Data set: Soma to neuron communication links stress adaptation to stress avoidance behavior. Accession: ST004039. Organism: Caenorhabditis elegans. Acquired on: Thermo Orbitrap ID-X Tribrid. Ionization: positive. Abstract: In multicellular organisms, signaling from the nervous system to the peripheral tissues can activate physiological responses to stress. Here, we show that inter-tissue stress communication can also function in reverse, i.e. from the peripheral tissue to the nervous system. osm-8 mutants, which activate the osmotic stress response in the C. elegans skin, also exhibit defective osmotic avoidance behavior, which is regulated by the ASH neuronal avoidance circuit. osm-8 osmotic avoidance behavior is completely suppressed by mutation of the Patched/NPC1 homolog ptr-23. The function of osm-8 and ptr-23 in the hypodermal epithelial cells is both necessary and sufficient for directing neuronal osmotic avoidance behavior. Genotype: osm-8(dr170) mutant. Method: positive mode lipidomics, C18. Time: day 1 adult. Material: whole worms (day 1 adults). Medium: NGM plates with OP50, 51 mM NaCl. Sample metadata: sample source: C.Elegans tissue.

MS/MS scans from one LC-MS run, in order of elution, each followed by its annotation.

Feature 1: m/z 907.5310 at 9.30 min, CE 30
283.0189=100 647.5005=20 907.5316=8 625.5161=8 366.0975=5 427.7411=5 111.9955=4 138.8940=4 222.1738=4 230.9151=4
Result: Likely formula C47H81O13P ([M+Na]+, ion C47H81NaO13P+). Likely class: Glycerophospholipids. Confidence 0.95.
Fragment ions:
  283.0189 = C6H13NaO9P+
  907.5316 = C47H81NaO13P+ precursor

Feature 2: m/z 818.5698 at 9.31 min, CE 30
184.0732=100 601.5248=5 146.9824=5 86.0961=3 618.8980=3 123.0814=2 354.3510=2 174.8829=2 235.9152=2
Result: Likely formula C47H80NO8P ([M+H]+, ion C47H81NO8P+). Likely class: Glycerophospholipids. Confidence 0.93.
Fragment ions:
  184.0732 = C5H15NO4P+

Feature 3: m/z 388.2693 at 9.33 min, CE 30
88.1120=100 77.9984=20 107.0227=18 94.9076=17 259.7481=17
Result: Ion formula C20H38NO6+; adduct and structure open. This ion alone may not settle the call. Confidence 0.92.
Fragment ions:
  88.1120 = C5H14N+

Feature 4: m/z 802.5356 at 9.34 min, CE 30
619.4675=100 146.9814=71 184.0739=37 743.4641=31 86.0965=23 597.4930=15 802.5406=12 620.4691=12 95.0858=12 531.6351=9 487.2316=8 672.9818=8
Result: Likely formula C44H78NO8P ([M+Na]+, ion C44H78NNaO8P+). Likely class: Glycerophospholipids. Confidence 0.95.
Fragment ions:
  86.0965 = C5H12N+
  95.0858 = C7H11+
  146.9814 = C2H5NaO4P+
  802.5406 = C44H78NNaO8P+ precursor

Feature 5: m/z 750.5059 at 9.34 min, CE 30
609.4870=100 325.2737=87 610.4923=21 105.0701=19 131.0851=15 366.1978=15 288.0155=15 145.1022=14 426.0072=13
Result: Lipid: PE 37:6 (C42H72NO8P, [M+H]+).
Fragment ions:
  105.0701 = C8H9+
  131.0851 = C10H11+
  325.2737 = C20H37O3+
  609.4870 = C40H65O4+

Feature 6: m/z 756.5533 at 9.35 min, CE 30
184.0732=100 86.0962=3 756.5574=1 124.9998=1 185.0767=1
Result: Likely formula C42H78NO8P ([M+H]+, ion C42H79NO8P+). Likely class: Glycerophospholipids. Confidence 0.98.
Fragment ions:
  184.0732 = C5H15NO4P+
  756.5574 = C42H79NO8P+ precursor

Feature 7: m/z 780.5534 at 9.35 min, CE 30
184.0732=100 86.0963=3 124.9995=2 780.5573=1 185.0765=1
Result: Likely formula C44H78NO8P ([M+H]+, ion C44H79NO8P+). Likely class: Glycerophospholipids. Confidence 1.00.
Fragment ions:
  184.0732 = C5H15NO4P+
  780.5573 = C44H79NO8P+ precursor

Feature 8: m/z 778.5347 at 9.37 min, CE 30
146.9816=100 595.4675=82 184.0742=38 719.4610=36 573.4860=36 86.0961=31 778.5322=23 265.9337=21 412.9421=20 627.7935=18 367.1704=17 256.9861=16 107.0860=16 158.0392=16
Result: Likely formula C42H78NO8P ([M+Na]+, ion C42H78NNaO8P+). Likely class: Glycerophospholipids. Confidence 0.92.
Fragment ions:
  86.0961 = C5H12N+
  107.0860 = C8H11+
  146.9816 = C2H5NaO4P+
  719.4610 = C39H69NaO8P+ loss of C3H9N
  778.5322 = C42H78NNaO8P+ precursor

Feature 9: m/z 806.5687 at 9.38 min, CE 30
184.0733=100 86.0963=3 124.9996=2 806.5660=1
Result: [M+H]+ of PC 38:6, C46H80NO8P. Confidence 0.96.
Fragment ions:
  184.0733 = C5H15NO4P+
  806.5660 = C46H81NO8P+ precursor

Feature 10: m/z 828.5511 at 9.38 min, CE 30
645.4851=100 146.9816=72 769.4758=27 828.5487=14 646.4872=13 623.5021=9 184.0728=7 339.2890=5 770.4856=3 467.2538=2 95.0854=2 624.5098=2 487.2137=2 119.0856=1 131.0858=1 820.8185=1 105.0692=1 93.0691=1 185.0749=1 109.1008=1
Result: Likely formula C46H80NO8P ([M+Na]+, ion C46H80NNaO8P+). Likely class: Glycerophospholipids. Confidence 0.97.
Fragment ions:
  146.9816 = C2H5NaO4P+
  339.2890 = C21H39O3+
  623.5021 = C41H67O4+
  769.4758 = C43H71NaO8P+ loss of C3H9N
  828.5487 = C46H80NNaO8P+ precursor

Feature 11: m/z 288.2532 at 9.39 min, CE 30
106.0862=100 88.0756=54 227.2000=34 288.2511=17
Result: [M+H]+ of C16H33NO3: Lauryl diethanolamide, CCCCCCCCCCCC(=O)N(CCO)CCO, or an isomer much like it. Likely class: Fatty Acyls. Confidence 0.99.
Fragment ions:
  88.0756 = C4H10NO+
  106.0862 = C4H12NO2+
  227.2000 = C14H27O2+ loss of C2H7NO
  288.2511 = C16H34NO3+ precursor
Structure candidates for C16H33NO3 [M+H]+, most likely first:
  Lauryl diethanolamide, CCCCCCCCCCCC(=O)N(CCO)CCO (0.16)
  not listed (0.84)

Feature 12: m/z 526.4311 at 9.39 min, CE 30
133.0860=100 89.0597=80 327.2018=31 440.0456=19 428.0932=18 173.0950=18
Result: Likely formula C27H56O8 ([M+NH4]+, ion C27H60NO8+). Likely class: Organooxygen compounds. Confidence 0.96.
Fragment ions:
  173.0950 = C12H13O+
Structure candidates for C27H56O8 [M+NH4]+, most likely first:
  CCCCCCCCCCCCCOCCOCCOCCOCCOCCOCCOCCO (0.30)
  CC(C)CCCCCCCCCCOCCOCCOCCOCCOCCOCCOCCO (0.07)
  CCCCCCCCCCCC(C)OCCOCCOCCOCCOCCOCCOCCO (in silico) (0.04)
  not listed (0.59)

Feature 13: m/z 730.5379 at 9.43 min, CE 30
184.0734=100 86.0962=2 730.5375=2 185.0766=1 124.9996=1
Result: Ion formula C40H77NO8P+; adduct and structure open. Likely class: Glycerophospholipids. Confidence 1.00.
Fragment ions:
  184.0734 = C5H15NO4P+
  730.5375 = C40H77NO8P+ precursor

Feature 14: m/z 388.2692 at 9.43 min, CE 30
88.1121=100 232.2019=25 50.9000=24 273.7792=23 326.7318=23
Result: Ion formula C20H38NO6+; adduct and structure open. This ion alone may not settle the call. Confidence 0.91.
Fragment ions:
  88.1121 = C5H14N+

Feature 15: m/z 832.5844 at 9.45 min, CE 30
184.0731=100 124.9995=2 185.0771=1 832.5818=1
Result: Likely formula C48H82NO8P ([M+H]+, ion C48H83NO8P+). Likely class: Glycerophospholipids. Confidence 0.99.
Fragment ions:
  184.0731 = C5H15NO4P+
  832.5818 = C48H83NO8P+ precursor

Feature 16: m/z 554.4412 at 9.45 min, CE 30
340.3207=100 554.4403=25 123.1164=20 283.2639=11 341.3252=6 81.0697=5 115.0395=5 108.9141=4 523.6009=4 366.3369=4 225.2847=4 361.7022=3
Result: Ion formula C32H60NO6+; adduct and structure open. Likely class: Fatty Acyls. Confidence 0.96.
Fragment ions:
  81.0697 = C6H9+
  115.0395 = C5H7O3+
  123.1164 = C9H15+
  340.3207 = C21H42NO2+
  554.4403 = C32H60NO6+ precursor

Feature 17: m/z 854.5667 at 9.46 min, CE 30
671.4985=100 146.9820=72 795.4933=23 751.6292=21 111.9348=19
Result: [M+Na]+ of PC 40:7, C48H82NO8P. This ion alone may not settle the call. Confidence 0.92.
Fragment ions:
  146.9820 = C2H5NaO4P+
  795.4933 = C45H73NaO8P+ loss of C3H9N

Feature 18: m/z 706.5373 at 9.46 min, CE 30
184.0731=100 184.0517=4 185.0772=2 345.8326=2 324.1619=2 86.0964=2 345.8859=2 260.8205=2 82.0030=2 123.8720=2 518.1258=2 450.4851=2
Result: phosphatidylcholine; PC 30:0; C38H76NO8P; [M+H]+. Sum composition; the individual chains are not resolved.
Fragment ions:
  184.0731 = C5H15NO4P+
